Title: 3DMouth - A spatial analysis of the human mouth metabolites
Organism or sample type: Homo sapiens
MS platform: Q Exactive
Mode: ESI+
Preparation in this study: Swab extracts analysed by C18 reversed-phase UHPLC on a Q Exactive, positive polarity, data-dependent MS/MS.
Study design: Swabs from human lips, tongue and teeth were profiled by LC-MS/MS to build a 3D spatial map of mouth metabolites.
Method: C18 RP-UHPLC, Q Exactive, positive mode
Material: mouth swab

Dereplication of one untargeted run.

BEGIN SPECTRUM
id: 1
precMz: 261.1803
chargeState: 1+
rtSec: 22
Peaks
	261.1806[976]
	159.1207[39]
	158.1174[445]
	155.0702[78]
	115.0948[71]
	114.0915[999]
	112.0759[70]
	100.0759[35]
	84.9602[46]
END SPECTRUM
Ion C12H25N2O4+, likely [M+H]+ of C12H24N2O4; structure open.
Peak assignments: 261.1806: C12H25N2O4+ precursor; 158.1174: C8H16NO2+ loss of C4H9NO2; 114.0915: C6H12NO+ loss of C6H13NO3; 112.0759: C6H10NO+ loss of C6H15NO3
Chance of each structure for C12H24N2O4 [M+H]+: [O-][N+]1(CCOCCN2CCOCC2)CCOCC1 (in silico), p=0.12; something else, p=0.88

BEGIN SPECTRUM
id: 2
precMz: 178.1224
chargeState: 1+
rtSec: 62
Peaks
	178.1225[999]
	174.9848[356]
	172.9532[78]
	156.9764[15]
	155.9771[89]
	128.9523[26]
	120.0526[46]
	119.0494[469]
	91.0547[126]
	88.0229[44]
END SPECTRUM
The ion is C11H16NO+.
Peak assignments: 178.1225: C11H16NO+ precursor; 119.0494: C8H7O+ loss of C3H9N; 91.0547: C7H7+ loss of C4H9NO

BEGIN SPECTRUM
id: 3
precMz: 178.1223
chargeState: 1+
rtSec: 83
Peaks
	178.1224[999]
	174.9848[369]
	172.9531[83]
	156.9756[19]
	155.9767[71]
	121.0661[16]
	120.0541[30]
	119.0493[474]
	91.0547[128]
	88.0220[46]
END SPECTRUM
The ion is C11H16NO+.
Peak assignments: 178.1224: C11H16NO+ precursor; 119.0493: C8H7O+ loss of C3H9N; 91.0547: C7H7+ loss of C4H9NO

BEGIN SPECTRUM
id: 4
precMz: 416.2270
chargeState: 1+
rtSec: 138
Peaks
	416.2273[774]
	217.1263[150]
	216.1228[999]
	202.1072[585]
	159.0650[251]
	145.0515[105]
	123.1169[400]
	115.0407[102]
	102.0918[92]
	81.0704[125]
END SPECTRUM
Ion C20H34NO8+, likely [M+H]+ of C20H33NO8; structure open.
Peak assignments: 416.2273: C20H34NO8+ precursor; 216.1228: C10H18NO4+; 202.1072: C9H16NO4+; 159.0650: C7H11O4+; 123.1169: C9H15+; 102.0918: C5H12NO+; 81.0704: C6H9+

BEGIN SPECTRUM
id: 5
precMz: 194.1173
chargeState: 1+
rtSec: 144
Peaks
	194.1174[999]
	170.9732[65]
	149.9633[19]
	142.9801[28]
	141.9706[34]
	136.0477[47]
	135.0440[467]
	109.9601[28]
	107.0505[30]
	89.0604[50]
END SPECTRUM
The ion is C11H16NO2+.
Peak assignments: 194.1174: C11H16NO2+ precursor; 135.0440: C8H7O2+ loss of C3H9N; 107.0505: C7H7O+ loss of C4H9NO

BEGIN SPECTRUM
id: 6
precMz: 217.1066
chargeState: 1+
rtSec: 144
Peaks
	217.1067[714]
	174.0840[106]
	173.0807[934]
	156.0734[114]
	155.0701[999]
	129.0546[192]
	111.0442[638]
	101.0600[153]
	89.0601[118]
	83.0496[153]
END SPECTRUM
The ion is C10H17O5+.
Peak assignments: 217.1067: C10H17O5+ precursor; 173.0807: C8H13O4+ loss of C2H4O; 155.0701: C8H11O3+ loss of C2H6O2; 129.0546: C6H9O3+ loss of C4H8O2; 111.0442: C6H7O2+ loss of C4H10O3; 101.0600: C5H9O2+ loss of C5H8O3; 89.0601: C4H9O2+ loss of C6H8O3; 83.0496: C5H7O+ loss of C5H10O4

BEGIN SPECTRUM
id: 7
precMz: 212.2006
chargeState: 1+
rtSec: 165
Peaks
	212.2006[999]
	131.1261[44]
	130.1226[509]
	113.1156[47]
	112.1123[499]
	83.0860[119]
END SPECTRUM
Ion C13H26NO+, likely [M+H]+ of C13H25NO; structure open.
Peak assignments: 212.2006: C13H26NO+ precursor; 130.1226: C7H16NO+ loss of C6H10; 112.1123: C7H14N+ loss of C6H12O; 83.0860: C6H11+ loss of C7H15NO
Chance of each structure for C13H25NO [M+H]+: N-cyclohexyl-N-methylcyclohexanamine oxide, C[N+]([O-])(C1CCCCC1)C1CCCCC1 (in silico), p=0.09; 2-[cyclohexyl(methyl)amino]cyclohexan-1-ol, CN(C1CCCCC1)C1CCCCC1O, p=0.07; something else, p=0.84

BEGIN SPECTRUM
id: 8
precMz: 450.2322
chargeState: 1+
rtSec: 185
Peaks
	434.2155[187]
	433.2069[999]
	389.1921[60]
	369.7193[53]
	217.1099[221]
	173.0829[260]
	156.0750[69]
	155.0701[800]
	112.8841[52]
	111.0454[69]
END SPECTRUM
The ion is C20H36NO10+. Likely class: Carboxylic acids and derivatives.
Peak assignments: 434.2155: C20H34O10+•; 433.2069: C20H33O10+ loss of NH3; 217.1099: C13H15NO2+•; 155.0701: C8H11O3+; 111.0454: C6H7O2+

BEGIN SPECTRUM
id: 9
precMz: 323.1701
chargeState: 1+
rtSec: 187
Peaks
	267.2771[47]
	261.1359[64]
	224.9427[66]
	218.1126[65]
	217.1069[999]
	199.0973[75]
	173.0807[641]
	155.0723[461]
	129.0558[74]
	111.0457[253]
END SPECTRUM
The ion is C14H27O8+. Likely class: Fatty Acyls.
Peak assignments: 217.1069: C10H17O5+ loss of C4H10O3; 173.0807: C8H13O4+ loss of C6H14O4; 129.0558: C6H9O3+ loss of C8H18O5

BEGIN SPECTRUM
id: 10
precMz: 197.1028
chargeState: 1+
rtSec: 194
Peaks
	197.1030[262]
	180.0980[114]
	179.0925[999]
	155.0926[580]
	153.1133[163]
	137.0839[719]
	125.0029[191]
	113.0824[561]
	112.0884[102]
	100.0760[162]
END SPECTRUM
Ion C8H13N4O2+, likely [M+H]+ of C8H12N4O2; structure open.
Peak assignments: 197.1030: C8H13N4O2+ precursor; 179.0925: C8H11N4O+ loss of H2O; 155.0926: C6H11N4O+ loss of C2H2O; 153.1133: C7H13N4+ loss of CO2; 113.0824: C4H9N4+ loss of C4H4O2; 100.0760: C5H10NO+ loss of C3H3N3O

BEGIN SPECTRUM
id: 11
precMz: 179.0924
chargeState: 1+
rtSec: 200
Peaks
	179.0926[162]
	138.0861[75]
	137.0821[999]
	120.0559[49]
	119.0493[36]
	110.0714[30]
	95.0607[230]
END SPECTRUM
The ion is C8H11N4O+.
Peak assignments: 179.0926: C8H11N4O+ precursor; 137.0821: C6H9N4+ loss of C2H2O; 120.0559: C6H6N3+ loss of C2H5NO; 95.0607: C5H7N2+ loss of C3H4N2O

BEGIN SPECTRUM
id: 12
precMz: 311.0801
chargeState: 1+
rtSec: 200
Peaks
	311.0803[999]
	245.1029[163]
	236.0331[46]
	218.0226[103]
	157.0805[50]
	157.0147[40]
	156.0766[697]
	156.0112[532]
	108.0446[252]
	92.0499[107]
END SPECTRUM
C12H14N4O4S, seen as [M+H]+. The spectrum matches Sulfadimethoxine, COc1cc(NS(=O)(=O)c2ccc(N)cc2)nc(OC)n1 (MSI level 2). The spectrum does not separate it from Sulfadoxine (COc1ncnc(NS(=O)(=O)c2ccc(N)cc2)c1OC).
Peak assignments: 311.0803: C12H15N4O4S+ precursor; 156.0766: C6H10N3O2+ loss of C6H5NO2S; 156.0112: C6H6NO2S+ loss of C6H9N3O2; 108.0446: C6H6NO+; 92.0499: C6H6N+

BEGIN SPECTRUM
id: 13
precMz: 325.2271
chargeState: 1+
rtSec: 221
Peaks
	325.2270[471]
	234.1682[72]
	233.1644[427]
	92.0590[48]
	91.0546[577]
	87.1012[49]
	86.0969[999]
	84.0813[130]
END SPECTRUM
[M]+ of C21H29N2O: Denatonium, CC[N+](CC)(CC(=O)Nc1c(C)cccc1C)Cc1ccccc1. Likely class: Carboxylic acids and derivatives.
Peak assignments: 325.2270: C21H29N2O+ precursor; 91.0546: C7H7+ benzyl/tropylium; 86.0969: C5H12N+; 84.0813: C5H10N+
Chance of each structure for C21H29N2O [M]+: Denatonium, CC[N+](CC)(CC(=O)Nc1c(C)cccc1C)Cc1ccccc1, p=0.90; something else, p=0.10

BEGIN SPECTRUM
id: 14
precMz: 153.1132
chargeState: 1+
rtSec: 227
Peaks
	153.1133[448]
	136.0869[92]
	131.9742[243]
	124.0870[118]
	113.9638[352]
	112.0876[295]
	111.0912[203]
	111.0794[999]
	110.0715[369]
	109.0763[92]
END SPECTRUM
The ion is C7H13N4+.
Peak assignments: 153.1133: C7H13N4+ precursor; 136.0869: C7H10N3+ loss of NH3; 124.0870: C6H10N3+ loss of CH3N; 112.0876: C5H10N3+ loss of C2H3N; 110.0715: C5H8N3+ loss of C2H5N; 109.0763: C6H9N2+ loss of CH4N2

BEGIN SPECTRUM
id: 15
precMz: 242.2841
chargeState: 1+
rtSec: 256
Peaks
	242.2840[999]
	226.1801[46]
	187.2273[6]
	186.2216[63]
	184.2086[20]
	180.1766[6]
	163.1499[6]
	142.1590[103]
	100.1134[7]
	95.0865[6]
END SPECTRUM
[M]+ of C16H36N: Tetrabutylammonium, CCCC[N+](CCCC)(CCCC)CCCC. Likely class: Organonitrogen compounds.
Peak assignments: 242.2840: C16H36N+ precursor; 186.2216: C12H28N+ loss of C4H8; 142.1590: C9H20N+ loss of C7H16; 100.1134: C6H14N+ loss of C10H22
Chance of each structure for C16H36N [M]+: Tetrabutylammonium, CCCC[N+](CCCC)(CCCC)CCCC, p=0.96; something else, p=0.04

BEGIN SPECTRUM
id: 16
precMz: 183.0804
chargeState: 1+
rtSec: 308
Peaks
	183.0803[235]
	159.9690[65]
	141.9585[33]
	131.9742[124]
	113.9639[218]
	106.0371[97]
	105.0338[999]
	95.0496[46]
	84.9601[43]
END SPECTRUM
[M+H]+ of C13H10O: Benzophenone, O=C(c1ccccc1)c1ccccc1. Likely class: Benzene and substituted derivatives.
Peak assignments: 183.0803: C13H11O+ precursor; 105.0338: C7H5O+ benzoyl; 95.0496: C6H7O+ loss of C7H4
Chance of each structure for C13H10O [M+H]+: Benzophenone, O=C(c1ccccc1)c1ccccc1, p=0.95; something else, p=0.05

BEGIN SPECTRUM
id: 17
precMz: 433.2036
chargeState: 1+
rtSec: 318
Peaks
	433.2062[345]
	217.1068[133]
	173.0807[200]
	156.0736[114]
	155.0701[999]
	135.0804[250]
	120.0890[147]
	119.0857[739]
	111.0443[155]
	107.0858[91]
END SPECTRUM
Ion C20H33O10+, likely [M+H]+ of C20H32O10; structure open. Likely class: Carboxylic acids and derivatives.
Peak assignments: 433.2062: C20H33O10+ precursor; 173.0807: C8H13O4+; 155.0701: C8H11O3+; 135.0804: C9H11O+; 119.0857: C9H11+; 111.0443: C6H7O2+; 107.0858: C8H11+
Chance of each structure for C20H32O10 [M+H]+: 1,4,7,14,17,20-hexaoxacyclohexacosane-8,13,21,26-tetrone, O=C1CCCCC(=O)OCCOCCOC(=O)CCCCC(=O)OCCOCCO1, p=0.43; something else, p=0.57

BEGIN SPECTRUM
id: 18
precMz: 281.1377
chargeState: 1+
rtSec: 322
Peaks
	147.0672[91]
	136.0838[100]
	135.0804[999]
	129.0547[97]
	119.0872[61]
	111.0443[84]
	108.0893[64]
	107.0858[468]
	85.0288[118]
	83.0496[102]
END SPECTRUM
The ion is C15H21O5+.
Peak assignments: 135.0804: C9H11O+ loss of C6H10O4; 129.0547: C6H9O3+ loss of C9H12O2; 111.0443: C6H7O2+ loss of C9H14O3; 107.0858: C8H11+ loss of C7H10O5; 85.0288: C4H5O2+ loss of C11H16O3; 83.0496: C5H7O+ loss of C10H14O4
Chance of each structure for C15H22O6 [M+H-H2O]+: Cc1ccc(C2OC(CO)C(O)C(C(O)CO)O2)cc1C, p=0.09; Cc1ccc(C2OCC(O)C(C(O)C(O)CO)O2)c(C)c1, p=0.05; something else, p=0.86

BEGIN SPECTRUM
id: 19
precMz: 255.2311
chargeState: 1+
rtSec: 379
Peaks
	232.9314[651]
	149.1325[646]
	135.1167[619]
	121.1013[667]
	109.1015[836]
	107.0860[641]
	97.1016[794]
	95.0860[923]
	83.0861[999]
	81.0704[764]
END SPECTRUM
The ion is C16H31O2+.
Peak assignments: 135.1167: C10H15+ loss of C6H16O2; 121.1013: C9H13+ loss of C7H18O2; 109.1015: C8H13+ loss of C8H18O2; 107.0860: C8H11+ loss of C8H20O2; 97.1016: C7H13+ loss of C9H18O2; 95.0860: C7H11+ loss of C9H20O2; 83.0861: C6H11+ loss of C10H20O2; 81.0704: C6H9+ loss of C10H22O2

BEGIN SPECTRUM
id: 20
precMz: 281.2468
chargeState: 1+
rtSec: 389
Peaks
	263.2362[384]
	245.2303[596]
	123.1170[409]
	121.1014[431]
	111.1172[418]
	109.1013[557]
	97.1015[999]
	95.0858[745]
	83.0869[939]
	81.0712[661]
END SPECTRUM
The ion is C18H33O2+. Likely class: Fatty Acyls.
Peak assignments: 123.1170: C9H15+ loss of C9H18O2; 121.1014: C9H13+ loss of C9H20O2; 111.1172: C8H15+ loss of C10H18O2; 109.1013: C8H13+ loss of C10H20O2; 97.1015: C7H13+ loss of C11H20O2; 95.0858: C7H11+ loss of C11H22O2; 83.0869: C6H11+ loss of C12H22O2; 81.0712: C6H9+
